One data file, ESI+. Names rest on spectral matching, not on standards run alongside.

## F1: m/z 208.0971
84.9599 2
120.0807 100 C8H10N+ phenylalanine immonium
149.0591 2 C9H9O2+
162.0908 12 C10H12NO+
166.0858 30 C9H12NO2+
-> N-acetylphenylalanine, C11H13NO3, [M+H]+, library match (level 2). SMILES CC(=O)NC(Cc1ccccc1)C(=O)O. Compound class: Organic acids and derivatives / Carboxylic acids and derivatives. Elutes at 3329 s.

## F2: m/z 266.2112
57.0707 39 C4H9+
71.0498 14 C4H7O+
107.0854 12 C8H11+
192.1375 26 C12H18NO+
196.2054 91 C13H26N+
210.1849 25 C13H24NO+
224.1999 38 C14H26NO+
238.1792 100 C14H24NO2+
248.2000 98 C16H26NO+
266.2109 22 C16H28NO2+ precursor
-> The ion is C16H28NO2+. Elutes at 3327 s.

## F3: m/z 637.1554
471.1082 43 C27H19O8+
499.1002 44 C28H19O9+
513.1169 82 C29H21O9+
515.0938 50 C28H19O10+
517.1125 46 C28H21O10+
559.1216 100 C30H23O11+
575.1165 54 C30H23O12+
577.1329 69 C30H25O12+
593.1248 51 C30H25O13+
619.1423 52 C32H27O13+
-> Likely formula C32H28O14 ([M+H]+, ion C32H29O14+). Elutes at 3327 s.

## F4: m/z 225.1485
57.0707 100 C4H9+
105.0337 13 C7H5O+
106.0372 6
121.0649 11 C8H9O+
173.1044 6
184.0833 14
225.1476 20 C13H21O3+ precursor
-> The ion is C13H21O3+. Elutes at 3326 s.

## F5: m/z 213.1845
67.0549 19 C5H7+
71.0498 23 C4H7O+
81.0703 52 C6H9+
95.0858 64 C7H11+
107.0856 20 C8H11+
109.1012 20 C8H13+
121.1010 28
135.1166 24 C10H15+
177.1631 24 C13H21+
213.1840 100 C13H25O2+ precursor
-> The ion is C13H25O2+. Elutes at 3328 s.

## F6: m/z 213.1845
67.0550 16 C5H7+
71.0497 24 C4H7O+
81.0704 48 C6H9+
95.0858 58 C7H11+
107.0856 20 C8H11+
109.1010 21 C8H13+
121.1010 26
135.1165 20 C10H15+
177.1632 25 C13H21+
213.1840 100 C13H25O2+ precursor
-> The ion is C13H25O2+. Elutes at 3326 s.

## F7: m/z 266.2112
57.0707 22 C4H9+
71.0499 13 C4H7O+
95.0858 13 C7H11+
192.1371 19 C12H18NO+
196.2054 63 C13H26N+
210.1838 20 C13H24NO+
224.2001 33 C14H26NO+
238.1793 100 C14H24NO2+
248.1998 71 C16H26NO+
266.2094 15 C16H28NO2+ precursor
-> The ion is C16H28NO2+. Elutes at 3328 s.

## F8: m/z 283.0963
91.8781 3
199.0743 10 C13H11O2+
236.0702 3
237.8375 3
238.7278 3
240.0766 14 C15H12O3+•
241.0849 45 C15H13O3+
265.0847 6 C17H13O3+
274.2204 3
283.0953 100 C17H15O4+ precursor
-> Likely formula C17H14O4 ([M+H]+, ion C17H15O4+). Elutes at 3327 s.
Ranked candidates for C17H14O4 [M+H]+: 0.46 CC(=O)Cc1cc2cccc3c2-c(cc(=O)c3=C(C)O)o1 | 0.08 CC1=Cc2cccc3c4c(cc(c23)O1)OC(C)(O)CC4=O | 0.46 not listed

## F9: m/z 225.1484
57.0707 100 C4H9+
69.9125 6
105.0337 10 C7H5O+
121.0644 10 C8H9O+
184.0832 14
184.1021 7
225.1476 22 C13H21O3+ precursor
-> The ion is C13H21O3+. Elutes at 3327 s.

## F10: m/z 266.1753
57.0706 23 C4H9+
95.0861 14 C7H11+
107.0859 11 C8H11+
192.1375 28 C12H18NO+
196.2053 75
210.1851 27 C13H24NO+
224.2000 30
238.1792 100 C14H24NO2+
248.2000 76
266.1761 13 C15H24NO3+ precursor
-> The ion is C15H24NO3+. Elutes at 3329 s.

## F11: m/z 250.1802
94.0655 14 C6H8N+
122.0599 88 C7H8NO+
134.0594 29 C8H8NO+
136.0750 33 C8H10NO+
138.0913 13 C8H12NO+
148.0750 33 C9H10NO+
190.1224 15 C12H16NO+
204.1739 28 C14H22N+
232.1686 100 C15H22NO+
250.1797 21 C15H24NO2+ precursor
-> Likely formula C15H23NO2 ([M+H]+, ion C15H24NO2+). Elutes at 3327 s.

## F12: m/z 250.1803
110.0599 10 C6H8NO+
122.0599 67 C7H8NO+
134.0597 21 C8H8NO+
136.0754 32 C8H10NO+
138.0911 15 C8H12NO+
148.0755 27 C9H10NO+
190.1225 27 C12H16NO+
204.1740 18 C14H22N+
232.1688 100 C15H22NO+
250.1784 22 C15H24NO2+ precursor
-> Likely formula C15H23NO2 ([M+H]+, ion C15H24NO2+). Elutes at 3328 s.

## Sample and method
Organism or sample type: Streptomyces coelicolor
Instrument: Diones UltiMate 3000
Preparation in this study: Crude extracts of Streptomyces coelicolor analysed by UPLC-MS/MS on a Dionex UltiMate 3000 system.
Data set: Streptomyces data August 2019
Repository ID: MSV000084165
